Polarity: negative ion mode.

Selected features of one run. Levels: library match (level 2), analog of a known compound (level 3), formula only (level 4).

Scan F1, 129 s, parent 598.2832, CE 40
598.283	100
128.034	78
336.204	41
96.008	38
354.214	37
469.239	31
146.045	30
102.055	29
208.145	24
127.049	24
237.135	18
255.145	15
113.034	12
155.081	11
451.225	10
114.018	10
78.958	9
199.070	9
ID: Likely formula C25H41N7O10 ([M-H]-, ion C25H40N7O10-).
Chance of each structure for C25H41N7O10 [M-H]-: CC(C)C(NC(=O)C(CCCCN)NC(=O)C1CCC(=O)N1)C(=O)NC(CC(N)=O)C(=O)NC(CCC(=O)O)C(=O)O (in silico): 14%; none of these: 86%
Annotated peaks: 96.008: C4H2NO2-; 102.055: C4H8NO2-; 113.034: C4H5N2O2-; 114.018: C4H4NO3-; 128.034: C5H6NO3-; 155.081: C7H11N2O2-; 199.070: C8H11N2O4-; 208.145: C11H18N3O-; 237.135: C11H17N4O2-; 336.204: C21H26N3O-; 598.283: C25H40N7O10- precursor

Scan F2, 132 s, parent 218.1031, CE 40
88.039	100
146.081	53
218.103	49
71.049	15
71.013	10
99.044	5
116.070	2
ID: Level 2: pantothenic acid | C9H17NO5 | [M-H]- | CC(C)(CO)C(O)C(=O)NCCC(=O)O.
Annotated peaks: 71.013: C3H3O2-; 71.049: C4H7O- (*C(C)(C)CO); 88.039: C3H6NO2-; 99.044: C5H7O2-; 116.070: C5H10NO2-; 146.081: C6H12NO3- (*NC(=O)C(O)C(C)(C)CO); 218.103: C9H16NO5- precursor

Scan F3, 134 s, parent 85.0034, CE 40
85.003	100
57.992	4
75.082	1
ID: Likely formula C2H2N2O2 ([M-H]-, ion C2HN2O2-).
Annotated peaks: 57.992: CNO2-; 85.003: C2HN2O2- precursor

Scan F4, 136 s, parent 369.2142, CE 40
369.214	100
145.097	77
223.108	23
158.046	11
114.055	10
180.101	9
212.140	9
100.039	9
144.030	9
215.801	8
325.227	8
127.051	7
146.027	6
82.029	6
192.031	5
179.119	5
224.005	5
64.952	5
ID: Composition C17H29N4O5-; not identified further.
Annotated peaks: 82.029: C4H4NO-; 100.039: C4H6NO2-; 114.055: C5H8NO2-; 127.051: C5H7N2O2-; 144.030: C5H6NO4-; 145.097: C6H13N2O2-; 158.046: C6H8NO4-; 180.101: C10H14NO2-; 223.108: C11H15N2O3-; 369.214: C17H29N4O5- precursor

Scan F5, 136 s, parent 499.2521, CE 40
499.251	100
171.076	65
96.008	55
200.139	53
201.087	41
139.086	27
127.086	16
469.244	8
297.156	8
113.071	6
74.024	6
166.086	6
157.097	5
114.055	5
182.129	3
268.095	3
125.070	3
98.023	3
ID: Likely formula C21H36N6O8 ([M-H]-, ion C21H35N6O8-). Likely class: Polypeptides.
Annotated peaks: 74.024: C2H4NO2-; 96.008: C4H2NO2-; 98.023: C4H4NO2-; 113.071: C5H9N2O-; 114.055: C5H8NO2-; 125.070: C6H9N2O-; 127.086: C6H11N2O-; 139.086: C7H11N2O-; 157.097: C7H13N2O2-; 166.086: C9H12NO2-; 171.076: C7H11N2O3-; 182.129: C9H16N3O-; 200.139: C9H18N3O2-; 268.095: C16H14NO3-; 499.251: C21H35N6O8- precursor

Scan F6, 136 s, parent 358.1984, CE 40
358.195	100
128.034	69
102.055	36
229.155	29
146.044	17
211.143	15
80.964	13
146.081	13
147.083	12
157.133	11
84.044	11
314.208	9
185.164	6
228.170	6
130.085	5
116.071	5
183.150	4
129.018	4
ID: Composition C16H28N3O6-; not identified further.
Annotated peaks: 84.044: C4H6NO-; 102.055: C4H8NO2-; 116.071: C5H10NO2-; 128.034: C5H6NO3-; 129.018: C5H5O4-; 130.085: C6H12NO2-; 146.044: C5H8NO4-; 146.081: C6H12NO3-; 157.133: C8H17N2O-; 183.150: C10H19N2O-; 185.164: C10H21N2O-; 211.143: C11H19N2O2-; 228.170: C11H22N3O2-; 229.155: C11H21N2O3-; 314.208: C15H28N3O4-; 358.195: C16H28N3O6- precursor

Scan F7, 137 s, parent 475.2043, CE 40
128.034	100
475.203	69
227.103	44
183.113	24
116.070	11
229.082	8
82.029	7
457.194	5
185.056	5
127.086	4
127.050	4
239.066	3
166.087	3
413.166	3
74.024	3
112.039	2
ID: Likely formula C19H32N4O10 ([M-H]-, ion C19H31N4O10-).
Chance of each structure for C19H32N4O10 [M-H]-: CC(C)C(NC(=O)C(CCC(=O)O)NC(=O)C(CCC(=O)O)NC(=O)C(N)C(C)O)C(=O)O (in silico): 19%; none of these: 81%
Annotated peaks: 82.029: C4H4NO-; 116.070: C5H10NO2-; 128.034: C5H6NO3-; 183.113: C9H15N2O2-; 185.056: C7H9N2O4-; 227.103: C10H15N2O4-; 229.082: C9H13N2O5-; 457.194: C19H29N4O9-; 475.203: C19H31N4O10- precursor

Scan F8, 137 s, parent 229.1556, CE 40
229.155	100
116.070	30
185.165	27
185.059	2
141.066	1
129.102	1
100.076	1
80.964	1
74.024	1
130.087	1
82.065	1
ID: Composition C11H21N2O3-; not identified further. Possibly an in-source product of F6.
Annotated peaks: 100.076: C5H10NO-; 116.070: C5H10NO2-; 129.102: C6H13N2O-; 141.066: C6H9N2O2-; 185.165: C10H21N2O-; 229.155: C11H21N2O3- precursor

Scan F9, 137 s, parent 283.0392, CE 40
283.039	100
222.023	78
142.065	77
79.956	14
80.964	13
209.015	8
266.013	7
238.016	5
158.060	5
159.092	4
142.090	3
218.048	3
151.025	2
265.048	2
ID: Likely formula C11H12N2O5S ([M-H]-, ion C11H11N2O5S-).
Chance of each structure for C11H12N2O5S [M-H]-: 2-amino-3-(2-sulfo-1H-indol-3-yl)propanoic acid, NC(Cc1c(S(=O)(=O)O)[nH]c2ccccc12)C(=O)O: 13%; 2-amino-3-(1-sulfoindol-3-yl)propanoic acid, NC(Cc1cn(S(=O)(=O)O)c2ccccc12)C(=O)O: 10%; NC(Cc1c[nH]c2ccc(S(=O)(=O)O)cc12)C(=O)O (in silico): 7%; none of these: 70%
Annotated peaks: 80.964: HO3S-; 142.065: C10H8N-; 158.060: C10H8NO-; 159.092: C10H11N2-; 222.023: C10H8NO3S-; 238.016: C10H8NO4S-; 283.039: C11H11N2O5S- precursor

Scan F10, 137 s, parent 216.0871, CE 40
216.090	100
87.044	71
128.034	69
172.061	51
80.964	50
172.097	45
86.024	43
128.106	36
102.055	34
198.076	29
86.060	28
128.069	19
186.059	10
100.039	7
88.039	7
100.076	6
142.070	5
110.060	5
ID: No annotation.

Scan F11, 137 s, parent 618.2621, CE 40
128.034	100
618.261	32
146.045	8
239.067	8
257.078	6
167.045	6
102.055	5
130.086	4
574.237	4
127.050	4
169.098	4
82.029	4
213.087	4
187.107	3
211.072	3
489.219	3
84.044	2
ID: Likely formula C25H41N5O13 ([M-H]-, ion C25H40N5O13-). Likely class: Polypeptides.
Annotated peaks: 82.029: C4H4NO-; 102.055: C4H8NO2-; 127.050: C5H7N2O2-; 128.034: C5H6NO3-; 130.086: C6H12NO2-; 167.045: C7H7N2O3-; 169.098: C8H13N2O2-; 213.087: C9H13N2O4-; 239.067: C10H11N2O5-; 618.261: C25H40N5O13- precursor

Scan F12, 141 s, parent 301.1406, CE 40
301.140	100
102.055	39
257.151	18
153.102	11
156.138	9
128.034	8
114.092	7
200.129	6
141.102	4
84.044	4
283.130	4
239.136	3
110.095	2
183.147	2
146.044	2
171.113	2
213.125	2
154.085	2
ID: Likely formula C13H22N2O6 ([M-H]-, ion C13H21N2O6-).
Chance of each structure for C13H22N2O6 [M-H]-: 2-(6-acetamidohexanoylamino)pentanedioic acid, CC(=O)NCCCCCC(=O)NC(CCC(=O)O)C(=O)O: 7%; CCCCCC(=O)NCC(=O)NC(CCC(=O)O)C(=O)O (in silico): 5%; none of these: 88%
Annotated peaks: 84.044: C4H6NO-; 102.055: C4H8NO2-; 110.095: C7H12N-; 114.092: C6H12NO-; 128.034: C5H6NO3-; 141.102: C7H13N2O-; 146.044: C5H8NO4-; 153.102: C8H13N2O-; 154.085: C8H12NO2-; 156.138: C9H18NO-; 171.113: C8H15N2O2-; 183.147: C10H19N2O-; 239.136: C12H19N2O3-; 283.130: C13H19N2O5-; 301.140: C13H21N2O6- precursor

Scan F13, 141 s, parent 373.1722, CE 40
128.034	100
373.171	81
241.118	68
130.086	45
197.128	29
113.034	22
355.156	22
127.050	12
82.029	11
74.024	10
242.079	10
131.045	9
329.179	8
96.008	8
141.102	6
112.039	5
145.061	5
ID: Composition C15H25N4O7-; not identified further.
Annotated peaks: 74.024: C2H4NO2-; 82.029: C4H4NO-; 96.008: C4H2NO2-; 112.039: C5H6NO2-; 113.034: C4H5N2O2-; 127.050: C5H7N2O2-; 128.034: C5H6NO3-; 130.086: C6H12NO2-; 131.045: C4H7N2O3-; 141.102: C7H13N2O-; 145.061: C5H9N2O3-; 197.128: C10H17N2O2-; 241.118: C11H17N2O4-; 329.179: C14H25N4O5-; 373.171: C15H25N4O7- precursor

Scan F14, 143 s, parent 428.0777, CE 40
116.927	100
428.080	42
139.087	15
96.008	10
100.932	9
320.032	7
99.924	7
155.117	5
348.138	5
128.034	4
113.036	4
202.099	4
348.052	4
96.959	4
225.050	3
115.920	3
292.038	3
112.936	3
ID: No annotation.

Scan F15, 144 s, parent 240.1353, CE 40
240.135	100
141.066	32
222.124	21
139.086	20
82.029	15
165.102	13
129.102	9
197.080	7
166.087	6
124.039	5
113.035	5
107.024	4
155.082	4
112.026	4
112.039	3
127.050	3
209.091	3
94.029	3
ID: Composition C11H18N3O3-; not identified further. Likely class: Carboxylic acids and derivatives. May be an in-source fragment.
Annotated peaks: 82.029: C4H4NO-; 94.029: C5H4NO-; 107.024: C5H3N2O-; 112.039: C5H6NO2-; 113.035: C4H5N2O2-; 124.039: C6H6NO2-; 127.050: C5H7N2O2-; 129.102: C6H13N2O-; 139.086: C7H11N2O-; 141.066: C6H9N2O2-; 155.082: C7H11N2O2-; 165.102: C9H13N2O-; 166.087: C9H12NO2-; 209.091: C10H13N2O3-; 222.124: C11H16N3O2-; 240.135: C11H18N3O3- precursor

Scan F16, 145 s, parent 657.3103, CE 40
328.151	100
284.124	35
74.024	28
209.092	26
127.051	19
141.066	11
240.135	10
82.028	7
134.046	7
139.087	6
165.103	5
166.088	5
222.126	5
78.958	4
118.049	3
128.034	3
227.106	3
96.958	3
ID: Composition C28H45N6O12-; not identified further. This ion alone may not settle the call.
Annotated peaks: 74.024: C2H4NO2-; 82.028: C4H4NO-; 127.051: C5H7N2O2-; 134.046: C5H4N5-; 139.087: C7H11N2O-; 141.066: C6H9N2O2-; 165.103: C9H13N2O-; 209.092: C10H13N2O3-; 222.126: C16H16N-; 284.124: C12H18N3O5-

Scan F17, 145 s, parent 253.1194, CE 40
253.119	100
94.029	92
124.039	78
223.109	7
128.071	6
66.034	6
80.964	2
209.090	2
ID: Likely formula C12H18N2O4 ([M-H]-, ion C12H17N2O4-).
Chance of each structure for C12H18N2O4 [M-H]-: pyrraline, NC(CCCCn1c(C=O)ccc1CO)C(=O)O: 23%; Pyridosine, Cc1cc(=O)c(O)cn1CCCCC(N)C(=O)O: 6%; NC(CCCC[n+]1cc([O-])cc(CO)c1)C(=O)O: 3%; CCCCC(Nn1c(C=O)ccc1CO)C(=O)O: 3%; none of these: 65%
Annotated peaks: 66.034: C4H4N-; 94.029: C5H4NO-; 124.039: C6H6NO2-; 128.071: C6H10NO2-; 253.119: C12H17N2O4- precursor

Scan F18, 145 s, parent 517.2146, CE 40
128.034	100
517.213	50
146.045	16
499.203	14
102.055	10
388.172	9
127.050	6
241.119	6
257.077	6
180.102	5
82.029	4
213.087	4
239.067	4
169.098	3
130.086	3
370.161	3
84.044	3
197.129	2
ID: Likely formula C21H34N4O11 ([M-H]-, ion C21H33N4O11-). Likely class: Polypeptides.
Annotated peaks: 82.029: C4H4NO-; 102.055: C4H8NO2-; 127.050: C5H7N2O2-; 128.034: C5H6NO3-; 146.045: C5H8NO4-; 180.102: C10H14NO2-; 241.119: C11H17N2O4-; 257.077: C10H13N2O6-; 499.203: C21H31N4O10-; 517.213: C21H33N4O11- precursor

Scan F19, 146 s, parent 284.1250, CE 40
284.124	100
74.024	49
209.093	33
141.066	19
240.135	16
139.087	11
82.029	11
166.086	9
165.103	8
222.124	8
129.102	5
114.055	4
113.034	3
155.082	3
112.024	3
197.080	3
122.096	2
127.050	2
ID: Likely formula C12H19N3O5 ([M-H]-, ion C12H18N3O5-).
Chance of each structure for C12H19N3O5 [M-H]-: CC(C)C(NC(=O)C1CCC(=O)N1)C(=O)NCC(=O)O (in silico): 20%; none of these: 80%
Annotated peaks: 74.024: C2H4NO2-; 82.029: C4H4NO-; 112.024: CH6NO5-; 113.034: C4H5N2O2-; 114.055: C5H8NO2-; 122.096: C8H12N-; 127.050: C5H7N2O2-; 129.102: C6H13N2O-; 139.087: C7H11N2O-; 141.066: C6H9N2O2-; 155.082: C7H11N2O2-; 165.103: C9H13N2O-; 166.086: C9H12NO2-; 197.080: C10H13O4-; 209.093: C10H13N2O3-; 222.124: C11H16N3O2-; 240.135: C11H18N3O3-; 284.124: C12H18N3O5- precursor

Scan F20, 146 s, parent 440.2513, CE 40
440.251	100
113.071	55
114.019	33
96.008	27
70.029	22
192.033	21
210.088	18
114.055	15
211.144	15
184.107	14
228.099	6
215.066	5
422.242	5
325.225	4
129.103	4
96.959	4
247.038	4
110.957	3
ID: Likely formula C20H35N5O6 ([M-H]-, ion C20H34N5O6-).
Annotated peaks: 70.029: C3H4NO-; 96.008: C4H2NO2-; 113.071: C5H9N2O-; 114.019: C4H4NO3-; 114.055: C5H8NO2-; 129.103: C6H13N2O-; 184.107: C8H14N3O2-; 210.088: C9H12N3O3-; 211.144: C11H19N2O2-; 215.066: C8H11N2O5-; 440.251: C20H34N5O6- precursor

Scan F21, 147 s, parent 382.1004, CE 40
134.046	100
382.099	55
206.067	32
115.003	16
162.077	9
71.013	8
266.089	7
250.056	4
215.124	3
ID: Level 2: S-N6-succinyladenosine | C14H17N5O8 | [M-H]- | O=C(O)CC(Nc1ncnc2c1ncn2C1OC(CO)C(O)C1O)C(=O)O.
Annotated peaks: 71.013: C3H3O2-; 115.003: C4H3O4- (*C(CC(=O)O)C(=O)O); 162.077: C7H8N5-; 206.067: C8H8N5O2-; 250.056: C9H8N5O4- (*n1cnc2c(NC(CC(=O)O)C(=O)O)ncnc21); 382.099: C14H16N5O8- precursor

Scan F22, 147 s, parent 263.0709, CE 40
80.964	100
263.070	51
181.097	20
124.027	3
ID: Composition C9H15N2O5S-; not identified further.
Annotated peaks: 80.964: HO3S-; 181.097: C9H13N2O2-; 263.070: C9H15N2O5S- precursor

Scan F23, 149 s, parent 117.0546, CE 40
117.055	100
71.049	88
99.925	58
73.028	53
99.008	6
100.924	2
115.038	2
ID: Composition C5H9O3-; not identified further.
Annotated peaks: 71.049: C4H7O-; 73.028: C3H5O2-; 117.055: C5H9O3- precursor

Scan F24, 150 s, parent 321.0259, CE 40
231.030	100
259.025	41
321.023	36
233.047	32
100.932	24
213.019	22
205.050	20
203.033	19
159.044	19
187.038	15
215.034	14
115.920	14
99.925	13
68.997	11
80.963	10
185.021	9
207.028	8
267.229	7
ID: Not annotated.

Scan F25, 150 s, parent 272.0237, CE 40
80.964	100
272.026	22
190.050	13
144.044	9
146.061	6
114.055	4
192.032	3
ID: Best formula C10H11NO6S as [M-H]-; not identified further.
Annotated peaks: 80.964: HO3S-; 144.044: C9H6NO-; 146.061: C9H8NO-; 190.050: C10H8NO3-

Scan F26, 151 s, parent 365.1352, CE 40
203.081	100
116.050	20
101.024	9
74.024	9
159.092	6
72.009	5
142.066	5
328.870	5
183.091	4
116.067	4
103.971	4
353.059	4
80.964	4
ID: Likely formula C17H22N2O7 ([M-H]-, ion C17H21N2O7-).
Chance of each structure for C17H22N2O7 [M-H]-: 1-beta-D-Glucopyranosyl-L-tryptophan, NC(Cc1cn(C2OC(CO)C(O)C(O)C2O)c2ccccc12)C(=O)O: 7%; N-(1-Deoxy-1-fructosyl)tryptophan, O=C(O)C(Cc1c[nH]c2ccccc12)NCC1(O)OC(CO)C(O)C1O: 5%; NC(Cc1c[nH]c2ccccc12)C(=O)OCC1OC(O)C(O)C(O)C1O: 5%; NC(Cc1c[nH]c2ccccc12)C(=O)OCC1OC(O)(CO)C(O)C1O: 3%; NC(Cc1c[nH]c2ccccc12)C(=O)OC1C(O)OC(CO)C(O)C1O: 3%; none of these: 77%
Annotated peaks: 72.009: C2H2NO2-; 74.024: C2H4NO2-; 101.024: C4H5O3-; 116.050: C8H6N-; 142.066: C10H8N-; 159.092: C10H11N2-; 183.091: C12H11N2-; 203.081: C11H11N2O2-

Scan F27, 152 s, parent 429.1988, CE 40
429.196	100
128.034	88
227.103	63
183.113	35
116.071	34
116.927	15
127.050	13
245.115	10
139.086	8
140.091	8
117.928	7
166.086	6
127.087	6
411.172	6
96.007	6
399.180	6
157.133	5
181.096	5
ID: Composition C18H29N4O8-; not identified further. This ion alone may not settle the call.
Annotated peaks: 96.007: C4H2NO2-; 116.071: C5H10NO2-; 127.050: C5H7N2O2-; 127.087: C6H11N2O-; 128.034: C5H6NO3-; 139.086: C7H11N2O-; 157.133: C8H17N2O-; 166.086: C9H12NO2-; 181.096: C9H13N2O2-; 183.113: C9H15N2O2-; 227.103: C10H15N2O4-; 429.196: C18H29N4O8- precursor

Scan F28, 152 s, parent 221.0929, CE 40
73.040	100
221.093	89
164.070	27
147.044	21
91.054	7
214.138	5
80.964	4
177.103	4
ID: Composition C11H13N2O3-; not identified further.
Annotated peaks: 73.040: C2H5N2O-; 91.054: C7H7-; 147.044: C9H7O2-; 164.070: C9H10NO2-; 221.093: C11H13N2O3- precursor

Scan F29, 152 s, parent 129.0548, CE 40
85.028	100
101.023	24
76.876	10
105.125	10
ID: Composition C6H9O3-; not identified further.
Annotated peaks: 85.028: C4H5O2-; 101.023: C4H5O3-
